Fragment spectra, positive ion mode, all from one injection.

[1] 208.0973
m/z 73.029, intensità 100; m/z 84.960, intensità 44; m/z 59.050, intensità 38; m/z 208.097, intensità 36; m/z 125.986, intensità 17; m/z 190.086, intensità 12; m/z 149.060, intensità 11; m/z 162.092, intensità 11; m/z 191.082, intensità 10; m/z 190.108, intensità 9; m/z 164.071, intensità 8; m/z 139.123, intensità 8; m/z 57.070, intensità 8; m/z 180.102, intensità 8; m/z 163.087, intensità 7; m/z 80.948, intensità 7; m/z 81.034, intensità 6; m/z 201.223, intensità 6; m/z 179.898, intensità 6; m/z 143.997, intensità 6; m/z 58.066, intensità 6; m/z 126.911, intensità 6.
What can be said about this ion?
Ion formula C11H14NO3+; adduct and structure open. (p = 0.99). Retention time: 206 s.
Peak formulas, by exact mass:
208.097: precursor
190.086: C11H12NO2+ (H2O lost)
180.102: C10H14NO2+ (CO lost)
164.071: C9H10NO2+ (C2H4O lost)
162.092: C10H12NO+ (CH2O2 lost)
149.060: C9H9O2+ (C2H5NO lost)
81.034: C5H5O+
73.029: C3H5O2+
59.050: C3H7O+
58.066: C3H8N+
57.070: C4H9+

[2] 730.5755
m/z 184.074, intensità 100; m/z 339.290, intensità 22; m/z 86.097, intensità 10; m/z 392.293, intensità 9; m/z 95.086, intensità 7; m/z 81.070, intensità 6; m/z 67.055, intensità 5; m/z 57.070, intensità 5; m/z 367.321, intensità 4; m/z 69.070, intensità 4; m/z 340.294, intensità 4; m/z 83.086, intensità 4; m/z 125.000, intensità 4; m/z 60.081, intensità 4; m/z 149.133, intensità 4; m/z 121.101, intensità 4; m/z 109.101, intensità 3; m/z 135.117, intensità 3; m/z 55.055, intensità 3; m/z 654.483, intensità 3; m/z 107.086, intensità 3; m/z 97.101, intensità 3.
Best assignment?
Ion formula C41H81NO7P+; adduct and structure open. Likely class: Glycerophospholipids. (p = 0.91). Retention time: 417 s.
Peak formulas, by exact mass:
392.293: C20H43NO4P+
367.321: C23H43O3+
339.290: C21H39O3+
184.074: C5H15NO4P+
125.000: C2H6O4P+
95.086: C7H11+
86.097: C5H12N+
83.086: C6H11+
81.070: C6H9+
69.070: C5H9+
67.055: C5H7+
57.070: C4H9+

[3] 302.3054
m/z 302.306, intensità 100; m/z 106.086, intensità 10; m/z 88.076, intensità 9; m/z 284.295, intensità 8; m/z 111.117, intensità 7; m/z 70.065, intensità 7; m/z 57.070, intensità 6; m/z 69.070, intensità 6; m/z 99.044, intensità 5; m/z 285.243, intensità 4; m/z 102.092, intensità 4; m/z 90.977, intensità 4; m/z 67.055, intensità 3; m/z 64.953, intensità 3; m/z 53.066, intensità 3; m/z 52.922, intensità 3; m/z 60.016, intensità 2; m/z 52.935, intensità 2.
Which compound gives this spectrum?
Likely formula C18H39NO2 ([M+H]+, ion C18H40NO2+). (p = 0.74). Retention time: 281 s.
Ranked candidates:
0.18 2,2'-(Tetradecylimino)diethanol, CCCCCCCCCCCCCCN(CCO)CCO as [M+H]+
0.07 stearic acid, CCCCCCCCCCCCCCCCCC(=O)O as [M+NH4]+
0.75 none of these
Peak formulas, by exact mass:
302.306: precursor
284.295: C18H38NO+ (H2O lost)
111.117: C8H15+
106.086: C4H12NO2+
102.092: C5H12NO+
88.076: C4H10NO+
70.065: C4H8N+
69.070: C5H9+
67.055: C5H7+
57.070: C4H9+

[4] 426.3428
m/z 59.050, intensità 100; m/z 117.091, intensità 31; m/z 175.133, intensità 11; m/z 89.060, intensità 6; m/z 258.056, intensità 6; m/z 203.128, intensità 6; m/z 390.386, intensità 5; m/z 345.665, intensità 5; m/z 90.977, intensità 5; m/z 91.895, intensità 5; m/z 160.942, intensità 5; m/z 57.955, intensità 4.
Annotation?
Likely formula C21H44O7 ([M+NH4]+, ion C21H48NO7+). Likely class: Organooxygen compounds. (p = 0.93). Retention time: 265 s.
Ranked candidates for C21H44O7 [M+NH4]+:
0.13 CC(O)COC(C)COC(C)COC(C)COC(C)COC(C)COC(C)C (in silico)
0.09 CC(C)OC(C)COC(C)COC(C)COC(C)COC(C)COC(C)CO
0.03 CCCOC(C)COC(C)COC(C)COC(C)COC(C)COC(C)CO (in silico)
0.75 none of these
Peak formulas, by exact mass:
203.128: C10H19O4+
175.133: C9H19O3+
117.091: C6H13O2+
89.060: C4H9O2+
59.050: C3H7O+

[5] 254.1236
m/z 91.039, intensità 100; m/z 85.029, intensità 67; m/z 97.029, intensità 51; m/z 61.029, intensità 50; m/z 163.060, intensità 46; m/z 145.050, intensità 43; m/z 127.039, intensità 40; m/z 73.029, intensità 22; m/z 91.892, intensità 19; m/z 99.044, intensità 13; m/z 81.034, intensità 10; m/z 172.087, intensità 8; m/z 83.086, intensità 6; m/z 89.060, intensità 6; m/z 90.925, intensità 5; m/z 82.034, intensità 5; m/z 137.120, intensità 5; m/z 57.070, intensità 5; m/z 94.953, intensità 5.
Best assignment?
Likely formula C9H16O7 ([M+NH4]+, ion C9H20NO7+). (p = 0.86). Retention time: 417 s.
Ranked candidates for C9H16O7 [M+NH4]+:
0.20 2-(hydroxymethyl)-6-(oxiran-2-ylmethoxy)oxane-3,4,5-triol, OCC1OC(OCC2CO2)C(O)C(O)C1O
0.06 OCC1OC(OC2CC2O)C(O)C(O)C1O
0.04 CC(=O)COC1OC(CO)C(O)C(O)C1O
0.70 none of these
Peak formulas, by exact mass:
163.060: C6H11O5+ (C3H9NO2 lost)
145.050: C6H9O4+
127.039: C6H7O3+
99.044: C5H7O2+
97.029: C5H5O2+
91.039: C3H7O3+
89.060: C4H9O2+
85.029: C4H5O2+
83.086: C6H11+
81.034: C5H5O+
73.029: C3H5O2+
61.029: C2H5O2+
57.070: C4H9+

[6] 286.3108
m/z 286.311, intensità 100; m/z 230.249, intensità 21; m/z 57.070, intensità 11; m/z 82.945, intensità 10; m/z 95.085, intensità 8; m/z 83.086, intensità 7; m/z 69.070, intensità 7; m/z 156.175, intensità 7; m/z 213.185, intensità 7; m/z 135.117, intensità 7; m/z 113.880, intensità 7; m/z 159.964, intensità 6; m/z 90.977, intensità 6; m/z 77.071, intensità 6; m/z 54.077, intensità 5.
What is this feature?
Likely formula C18H39NO ([M+H]+, ion C18H40NO+). (p = 0.92). Retention time: 273 s.
Peak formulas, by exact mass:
286.311: precursor
230.249: C14H32NO+ (C4H8 lost)
156.175: C10H22N+
95.085: C7H11+
83.086: C6H11+
69.070: C5H9+
57.070: C4H9+

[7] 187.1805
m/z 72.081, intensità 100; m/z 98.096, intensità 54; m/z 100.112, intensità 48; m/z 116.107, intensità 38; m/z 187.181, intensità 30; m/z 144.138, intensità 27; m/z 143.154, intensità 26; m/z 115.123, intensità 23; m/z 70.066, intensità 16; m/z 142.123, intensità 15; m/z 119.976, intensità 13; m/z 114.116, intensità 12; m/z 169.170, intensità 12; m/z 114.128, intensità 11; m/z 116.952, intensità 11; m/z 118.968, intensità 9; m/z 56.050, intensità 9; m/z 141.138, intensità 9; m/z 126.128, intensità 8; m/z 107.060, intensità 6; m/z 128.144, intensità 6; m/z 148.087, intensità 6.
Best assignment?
Tentative composition C10H23N2O+. (p = 0.82). Retention time: 436 s.
Peak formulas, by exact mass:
187.181: precursor
169.170: C10H21N2+ (H2O lost)
144.138: C8H18NO+ (C2H5N lost)
143.154: C8H19N2+ (C2H4O lost)
142.123: C8H16NO+ (C2H7N lost)
141.138: C8H17N2+ (C2H6O lost)
128.144: C8H18N+ (C2H5NO lost)
126.128: C8H16N+ (C2H7NO lost)
116.107: C6H14NO+ (C4H9N lost)
115.123: C6H15N2+ (C4H8O lost)
114.128: C7H16N+ (C3H7NO lost)
100.112: C6H14N+ (C4H9NO lost)
98.096: C6H12N+ (C4H11NO lost)
72.081: C4H10N+
70.066: C4H8N+
56.050: C3H6N+

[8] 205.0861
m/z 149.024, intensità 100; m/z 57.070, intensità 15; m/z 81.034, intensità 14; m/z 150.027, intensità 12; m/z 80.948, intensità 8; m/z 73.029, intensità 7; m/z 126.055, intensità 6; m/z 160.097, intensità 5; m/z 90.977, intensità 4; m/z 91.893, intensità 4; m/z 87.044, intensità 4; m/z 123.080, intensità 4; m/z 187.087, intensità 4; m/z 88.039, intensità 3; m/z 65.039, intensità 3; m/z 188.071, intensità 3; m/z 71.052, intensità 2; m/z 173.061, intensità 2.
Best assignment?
Ion formula C12H13O3+; adduct and structure open. (p = 1.00). Retention time: 336 s.
Ranked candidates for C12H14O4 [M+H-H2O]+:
0.12 Monobutyl phthalate, CCCCOC(=O)c1ccccc1C(=O)O
0.88 none of these
Peak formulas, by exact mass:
149.024: C8H5O3+ (C4H8 lost)
87.044: C4H7O2+
81.034: C5H5O+
73.029: C3H5O2+
57.070: C4H9+

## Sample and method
Mass spectrometer: Q Exactive
Method: solvent blank
Run type: blank
